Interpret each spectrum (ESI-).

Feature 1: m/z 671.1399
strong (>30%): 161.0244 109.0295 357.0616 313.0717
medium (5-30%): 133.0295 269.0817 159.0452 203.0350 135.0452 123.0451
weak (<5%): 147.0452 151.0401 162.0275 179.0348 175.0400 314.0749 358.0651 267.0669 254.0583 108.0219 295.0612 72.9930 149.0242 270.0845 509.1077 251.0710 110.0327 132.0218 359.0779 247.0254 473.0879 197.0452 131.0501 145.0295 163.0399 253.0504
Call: The ion is C35H27O14-. Collision energy 27.5.
Annotated peaks: 109.0295 = C6H5O2-; 123.0451 = C7H7O2-; 133.0295 = C8H5O2-; 135.0452 = C8H7O2-; 147.0452 = C9H7O2-; 151.0401 = C8H7O3-; 159.0452 = C10H7O2-; 161.0244 = C9H5O3-; 203.0350 = C11H7O4-; 269.0817 = C16H13O4-; 313.0717 = C17H13O6-; 357.0616 = C18H13O8-

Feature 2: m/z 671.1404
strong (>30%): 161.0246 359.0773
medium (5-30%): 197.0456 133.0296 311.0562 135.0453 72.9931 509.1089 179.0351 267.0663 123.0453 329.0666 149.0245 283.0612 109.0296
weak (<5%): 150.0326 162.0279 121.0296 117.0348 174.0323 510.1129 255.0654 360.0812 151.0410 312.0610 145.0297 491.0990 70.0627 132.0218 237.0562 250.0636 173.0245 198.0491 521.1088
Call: The ion is C35H27O14-. Collision energy 27.5.
Annotated peaks: 72.9931 = C2HO3-; 109.0296 = C6H5O2-; 123.0453 = C7H7O2-; 133.0296 = C8H5O2-; 135.0453 = C8H7O2-; 149.0245 = C8H5O3-; 161.0246 = C9H5O3-; 179.0351 = C9H7O4-; 197.0456 = C9H9O5-; 267.0663 = C16H11O4-; 283.0612 = C16H11O5-; 311.0562 = C17H11O6-; 329.0666 = C17H13O7-; 359.0773 = C18H15O8-; 509.1089 = C26H21O11- (C9H6O3 lost)

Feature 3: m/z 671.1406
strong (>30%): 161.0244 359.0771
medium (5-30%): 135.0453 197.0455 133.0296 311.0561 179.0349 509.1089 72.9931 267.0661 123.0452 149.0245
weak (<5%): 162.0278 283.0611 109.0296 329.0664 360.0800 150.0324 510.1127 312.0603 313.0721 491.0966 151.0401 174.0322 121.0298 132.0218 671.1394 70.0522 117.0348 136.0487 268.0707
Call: The ion is C35H27O14-. Collision energy 27.5.
Annotated peaks: 72.9931 = C2HO3-; 123.0452 = C7H7O2-; 133.0296 = C8H5O2-; 135.0453 = C8H7O2-; 149.0245 = C8H5O3-; 161.0244 = C9H5O3-; 179.0349 = C9H7O4-; 197.0455 = C9H9O5-; 267.0661 = C16H11O4-; 283.0611 = C16H11O5-; 311.0561 = C17H11O6-; 359.0771 = C18H15O8-; 509.1089 = C26H21O11- (C9H6O3 lost); 671.1394 = C35H27O14- precursor

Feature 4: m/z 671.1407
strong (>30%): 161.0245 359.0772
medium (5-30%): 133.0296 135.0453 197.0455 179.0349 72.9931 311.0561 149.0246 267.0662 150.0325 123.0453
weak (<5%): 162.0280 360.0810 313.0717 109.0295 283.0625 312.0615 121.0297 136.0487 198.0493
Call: The ion is C35H27O14-. Collision energy 27.5.
Annotated peaks: 72.9931 = C2HO3-; 123.0453 = C7H7O2-; 133.0296 = C8H5O2-; 135.0453 = C8H7O2-; 149.0246 = C8H5O3-; 161.0245 = C9H5O3-; 179.0349 = C9H7O4-; 197.0455 = C9H9O5-; 267.0662 = C16H11O4-; 311.0561 = C17H11O6-; 313.0717 = C17H13O6-; 359.0772 = C18H15O8-

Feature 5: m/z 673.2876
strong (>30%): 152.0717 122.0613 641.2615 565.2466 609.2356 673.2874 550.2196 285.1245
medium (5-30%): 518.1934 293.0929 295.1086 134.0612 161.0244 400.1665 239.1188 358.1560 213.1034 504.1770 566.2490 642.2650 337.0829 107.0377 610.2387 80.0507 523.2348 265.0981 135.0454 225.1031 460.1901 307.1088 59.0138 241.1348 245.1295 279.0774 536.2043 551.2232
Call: C36H41N4O9-; most likely C36H42N4O9 as [M-H]-. No structure assigned. Class: Tetrapyrroles and derivatives. Collision energy 27.5.
Annotated peaks: 59.0138 = C2H3O2-; 80.0507 = C5H6N-; 107.0377 = C6H5NO-•; 122.0613 = C7H8NO-; 134.0612 = C8H8NO-; 135.0454 = C8H7O2-; 152.0717 = C8H10NO2-; 161.0244 = C9H5O3-; 213.1034 = C13H13N2O-; 225.1031 = C14H13N2O-; 239.1188 = C15H15N2O-; 241.1348 = C15H17N2O-; 245.1295 = C14H17N2O2-; 265.0981 = C16H13N2O2-; 279.0774 = C16H11N2O3-; 285.1245 = C16H17N2O3-; 293.0929 = C17H13N2O3-; 295.1086 = C17H15N2O3-; 307.1088 = C18H15N2O3-; 337.0829 = C18H13N2O5-; 358.1560 = C22H20N3O2-; 400.1665 = C24H22N3O3-; 518.1934 = C28H28N3O7- (C8H13NO2 lost); 536.2043 = C28H30N3O8- (C8H11NO lost); 550.2196 = C29H32N3O8- (C7H9NO lost); 609.2356 = C34H33N4O7- (C2H8O2 lost); 641.2615 = C35H37N4O8- (CH4O lost); 673.2874 = C36H41N4O9- precursor

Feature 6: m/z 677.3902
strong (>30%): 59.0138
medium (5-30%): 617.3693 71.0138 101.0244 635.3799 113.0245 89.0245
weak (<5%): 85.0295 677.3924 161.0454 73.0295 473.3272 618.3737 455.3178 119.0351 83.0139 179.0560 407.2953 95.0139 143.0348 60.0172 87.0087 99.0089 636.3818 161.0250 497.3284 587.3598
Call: The ion is C37H57O11-. Collision energy 27.5.
Annotated peaks: 59.0138 = C2H3O2-; 71.0138 = C3H3O2-; 85.0295 = C4H5O2-; 89.0245 = C3H5O3-; 101.0244 = C4H5O3-; 113.0245 = C5H5O3-; 617.3693 = C35H53O9- (C2H4O2 lost); 635.3799 = C35H55O10- (C2H2O lost); 677.3924 = C37H57O11- precursor

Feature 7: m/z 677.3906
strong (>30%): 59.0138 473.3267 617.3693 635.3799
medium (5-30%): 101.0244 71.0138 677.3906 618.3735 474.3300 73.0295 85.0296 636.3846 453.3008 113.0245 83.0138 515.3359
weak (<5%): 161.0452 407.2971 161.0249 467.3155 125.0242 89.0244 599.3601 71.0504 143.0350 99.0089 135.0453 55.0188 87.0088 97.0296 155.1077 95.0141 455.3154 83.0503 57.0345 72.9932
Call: The ion is C37H57O11-. Collision energy 27.5.
Annotated peaks: 59.0138 = C2H3O2-; 71.0138 = C3H3O2-; 73.0295 = C3H5O2-; 83.0138 = C4H3O2-; 85.0296 = C4H5O2-; 101.0244 = C4H5O3-; 113.0245 = C5H5O3-; 161.0452 = C6H9O5-; 453.3008 = C29H41O4-; 617.3693 = C35H53O9- (C2H4O2 lost); 635.3799 = C35H55O10- (C2H2O lost); 677.3906 = C37H57O11- precursor

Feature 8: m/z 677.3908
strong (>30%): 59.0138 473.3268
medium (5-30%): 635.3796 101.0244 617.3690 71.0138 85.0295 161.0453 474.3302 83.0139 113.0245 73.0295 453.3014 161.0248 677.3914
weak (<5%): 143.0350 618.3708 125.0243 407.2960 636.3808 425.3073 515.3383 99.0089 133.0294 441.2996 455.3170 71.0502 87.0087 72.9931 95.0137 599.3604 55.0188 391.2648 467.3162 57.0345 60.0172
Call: The ion is C37H57O11-. Collision energy 27.5.
Annotated peaks: 59.0138 = C2H3O2-; 71.0138 = C3H3O2-; 73.0295 = C3H5O2-; 83.0139 = C4H3O2-; 85.0295 = C4H5O2-; 101.0244 = C4H5O3-; 113.0245 = C5H5O3-; 143.0350 = C6H7O4-; 161.0248 = C9H5O3-; 161.0453 = C6H9O5-; 453.3014 = C29H41O4-; 635.3796 = C35H55O10- (C2H2O lost); 677.3914 = C37H57O11- precursor

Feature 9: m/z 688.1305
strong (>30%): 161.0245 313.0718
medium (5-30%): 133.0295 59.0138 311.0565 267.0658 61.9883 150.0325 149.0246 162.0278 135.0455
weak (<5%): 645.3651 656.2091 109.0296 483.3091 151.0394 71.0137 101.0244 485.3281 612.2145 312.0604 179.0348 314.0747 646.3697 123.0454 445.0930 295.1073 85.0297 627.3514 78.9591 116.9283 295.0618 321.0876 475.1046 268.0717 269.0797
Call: Unknown. Collision energy 27.5.

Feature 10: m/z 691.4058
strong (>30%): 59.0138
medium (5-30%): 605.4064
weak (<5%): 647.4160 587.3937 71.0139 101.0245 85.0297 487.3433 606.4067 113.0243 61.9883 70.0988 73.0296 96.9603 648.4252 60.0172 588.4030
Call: C38H59O11-; most likely C38H60O11 as [M-H]-. No structure assigned. Collision energy 27.5.
Annotated peaks: 59.0138 = C2H3O2-; 71.0139 = C3H3O2-; 605.4064 = C35H57O8- (C3H2O3 lost); 647.4160 = C37H59O9- (CO2 lost)

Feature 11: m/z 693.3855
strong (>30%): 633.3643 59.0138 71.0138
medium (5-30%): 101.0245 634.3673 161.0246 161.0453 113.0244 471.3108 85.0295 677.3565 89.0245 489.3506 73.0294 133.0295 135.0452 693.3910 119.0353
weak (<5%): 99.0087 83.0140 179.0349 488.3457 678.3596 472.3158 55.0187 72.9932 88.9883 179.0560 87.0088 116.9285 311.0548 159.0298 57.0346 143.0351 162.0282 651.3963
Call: The ion is C37H57O12-. Collision energy 27.5.
Annotated peaks: 59.0138 = C2H3O2-; 71.0138 = C3H3O2-; 73.0294 = C3H5O2-; 83.0140 = C4H3O2-; 85.0295 = C4H5O2-; 89.0245 = C3H5O3-; 99.0087 = C4H3O3-; 101.0245 = C4H5O3-; 113.0244 = C5H5O3-; 119.0353 = C4H7O4-; 133.0295 = C8H5O2-; 135.0452 = C8H7O2-; 161.0246 = C9H5O3-; 161.0453 = C6H9O5-; 179.0349 = C9H7O4-; 633.3643 = C35H53O10- (C2H4O2 lost); 677.3565 = C36H53O12- (CH4 lost); 693.3910 = C37H57O12- precursor

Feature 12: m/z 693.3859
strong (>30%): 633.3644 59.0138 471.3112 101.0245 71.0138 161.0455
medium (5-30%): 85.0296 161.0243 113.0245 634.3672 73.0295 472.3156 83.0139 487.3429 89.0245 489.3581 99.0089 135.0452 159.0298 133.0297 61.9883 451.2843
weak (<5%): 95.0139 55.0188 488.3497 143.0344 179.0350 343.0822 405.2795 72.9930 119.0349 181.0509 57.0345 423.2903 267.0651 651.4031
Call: The ion is C37H57O12-. Collision energy 27.5.
Annotated peaks: 55.0188 = C3H3O-; 59.0138 = C2H3O2-; 71.0138 = C3H3O2-; 73.0295 = C3H5O2-; 83.0139 = C4H3O2-; 85.0296 = C4H5O2-; 89.0245 = C3H5O3-; 95.0139 = C5H3O2-; 99.0089 = C4H3O3-; 101.0245 = C4H5O3-; 113.0245 = C5H5O3-; 133.0297 = C8H5O2-; 135.0452 = C8H7O2-; 143.0344 = C6H7O4-; 159.0298 = C6H7O5-; 161.0243 = C9H5O3-; 161.0455 = C6H9O5-; 487.3429 = C30H47O5-; 633.3644 = C35H53O10- (C2H4O2 lost)

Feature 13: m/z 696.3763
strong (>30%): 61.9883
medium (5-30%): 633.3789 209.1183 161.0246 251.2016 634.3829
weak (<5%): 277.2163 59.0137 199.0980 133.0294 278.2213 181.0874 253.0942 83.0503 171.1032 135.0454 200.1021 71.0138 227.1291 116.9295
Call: Unknown. Collision energy 27.5.

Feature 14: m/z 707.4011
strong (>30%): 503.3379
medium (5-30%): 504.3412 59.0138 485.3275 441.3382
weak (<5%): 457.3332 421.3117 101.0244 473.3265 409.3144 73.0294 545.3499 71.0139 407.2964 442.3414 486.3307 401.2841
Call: C38H59O12-; most likely C38H60O12 as [M-H]-. No structure assigned. Collision energy 27.5.
Annotated peaks: 59.0138 = C2H3O2-; 441.3382 = C29H45O3-; 485.3275 = C30H45O5-; 503.3379 = C30H47O6-
Candidates for C38H60O12 [M-H]-, with the chance of each: CC(=O)OCC1OC(OC(=O)C23CCC(C)C(C)(O)C2C2=CCC4C5(C)CC(O)C(O)C(C)(CO)C5CCC4(C)C2(C)CC3)C(O)C(O)C1O, p=10%; none of these, p=90%

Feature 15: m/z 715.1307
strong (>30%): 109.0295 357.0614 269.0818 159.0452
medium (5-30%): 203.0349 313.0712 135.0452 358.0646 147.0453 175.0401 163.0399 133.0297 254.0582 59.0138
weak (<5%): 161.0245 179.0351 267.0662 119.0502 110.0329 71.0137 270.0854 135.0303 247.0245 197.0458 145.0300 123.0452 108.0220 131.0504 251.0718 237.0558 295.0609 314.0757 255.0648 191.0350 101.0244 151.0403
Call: The ion is C36H27O16-. Collision energy 27.5.
Annotated peaks: 59.0138 = C2H3O2-; 109.0295 = C6H5O2-; 133.0297 = C8H5O2-; 135.0452 = C8H7O2-; 147.0453 = C9H7O2-; 159.0452 = C10H7O2-; 161.0245 = C9H5O3-; 163.0399 = C9H7O3-; 175.0401 = C10H7O3-; 179.0351 = C9H7O4-; 203.0349 = C11H7O4-; 267.0662 = C16H11O4-; 269.0818 = C16H13O4-; 357.0614 = C18H13O8-

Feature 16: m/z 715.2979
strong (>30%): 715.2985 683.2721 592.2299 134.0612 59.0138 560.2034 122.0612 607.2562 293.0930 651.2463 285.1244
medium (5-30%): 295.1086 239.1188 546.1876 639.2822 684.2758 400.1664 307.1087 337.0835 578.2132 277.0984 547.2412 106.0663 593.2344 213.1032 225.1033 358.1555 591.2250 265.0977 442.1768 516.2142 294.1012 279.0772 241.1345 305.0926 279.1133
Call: C38H43N4O10-; most likely C38H44N4O10 as [M-H]-. No structure assigned. Collision energy 27.5.
Annotated peaks: 59.0138 = C2H3O2-; 106.0663 = C7H8N-; 122.0612 = C7H8NO-; 134.0612 = C8H8NO-; 213.1032 = C13H13N2O-; 225.1033 = C14H13N2O-; 239.1188 = C15H15N2O-; 241.1345 = C15H17N2O-; 277.0984 = C17H13N2O2-; 279.0772 = C16H11N2O3-; 285.1244 = C16H17N2O3-; 293.0930 = C17H13N2O3-; 294.1012 = C17H14N2O3-•; 295.1086 = C17H15N2O3-; 307.1087 = C18H15N2O3-; 337.0835 = C18H13N2O5-; 400.1664 = C24H22N3O3-; 442.1768 = C23H26N2O7-•; 516.2142 = C29H30N3O6- (C9H13NO4 lost); 547.2412 = C26H35N4O9- (C12H8O lost); 591.2250 = C33H35O10- (C5H8N4 lost); 592.2299 = C31H34N3O9- (C7H9NO lost); 639.2822 = C36H39N4O7- (C2H4O3 lost); 651.2463 = C36H35N4O8- (C2H8O2 lost); 683.2721 = C37H39N4O9- (CH4O lost); 715.2985 = C38H43N4O10- precursor

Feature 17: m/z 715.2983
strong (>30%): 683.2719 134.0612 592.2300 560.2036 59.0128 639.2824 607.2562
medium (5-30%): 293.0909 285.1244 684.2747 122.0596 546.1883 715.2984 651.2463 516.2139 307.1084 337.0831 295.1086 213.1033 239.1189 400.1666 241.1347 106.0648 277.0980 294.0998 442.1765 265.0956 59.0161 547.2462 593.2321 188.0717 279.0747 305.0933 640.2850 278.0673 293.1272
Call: C38H43N4O10-; most likely C38H44N4O10 as [M-H]-. No structure assigned. Class: Tetrapyrroles and derivatives. Collision energy 27.5.
Annotated peaks: 134.0612 = C8H8NO-; 188.0717 = C11H10NO2-; 213.1033 = C13H13N2O-; 239.1189 = C15H15N2O-; 241.1347 = C15H17N2O-; 265.0956 = C11H13N4O4-; 277.0980 = C17H13N2O2-; 278.0673 = C13H12NO6-; 279.0747 = C11H11N4O5-; 285.1244 = C16H17N2O3-; 293.0909 = C14H15NO6-•; 294.0998 = C14H16NO6-; 295.1086 = C17H15N2O3-; 305.0933 = C18H13N2O3-; 337.0831 = C18H13N2O5-; 400.1666 = C24H22N3O3-; 516.2139 = C29H30N3O6- (C9H13NO4 lost); 546.1883 = C29H28N3O8- (C9H15NO2 lost); 547.2462 = C31H35N2O7- (C7H8N2O3 lost); 560.2036 = C30H30N3O8- (C8H13NO2 lost); 592.2300 = C31H34N3O9- (C7H9NO lost); 639.2824 = C36H39N4O7- (C2H4O3 lost); 651.2463 = C36H35N4O8- (C2H8O2 lost); 683.2719 = C37H39N4O9- (CH4O lost); 715.2984 = C38H43N4O10- precursor

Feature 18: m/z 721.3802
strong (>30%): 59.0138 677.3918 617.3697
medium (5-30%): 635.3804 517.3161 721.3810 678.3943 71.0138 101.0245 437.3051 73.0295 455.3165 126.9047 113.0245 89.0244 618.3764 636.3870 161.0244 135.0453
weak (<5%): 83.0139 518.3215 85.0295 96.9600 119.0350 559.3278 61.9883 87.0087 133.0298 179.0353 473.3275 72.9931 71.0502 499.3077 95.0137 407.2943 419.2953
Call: C38H57O13-; most likely C38H58O13 as [M-H]-. No structure assigned. Collision energy 27.5.
Annotated peaks: 59.0138 = C2H3O2-; 71.0138 = C3H3O2-; 73.0295 = C3H5O2-; 83.0139 = C4H3O2-; 85.0295 = C4H5O2-; 89.0244 = C3H5O3-; 101.0245 = C4H5O3-; 113.0245 = C5H5O3-; 119.0350 = C4H7O4-; 135.0453 = C8H7O2-; 161.0244 = C9H5O3-; 455.3165 = C29H43O4-; 559.3278 = C32H47O8- (C6H10O5 lost); 617.3697 = C35H53O9- (C3H4O4 lost); 635.3804 = C35H55O10- (C3H2O3 lost); 677.3918 = C37H57O11- (CO2 lost); 721.3810 = C38H57O13- precursor

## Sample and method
Species named by the depositors: Perilla frutescens
MS platform: Q Exactive
Project: Reference metabolome of Perilla frutescens, several tissues, redundant spectra removed
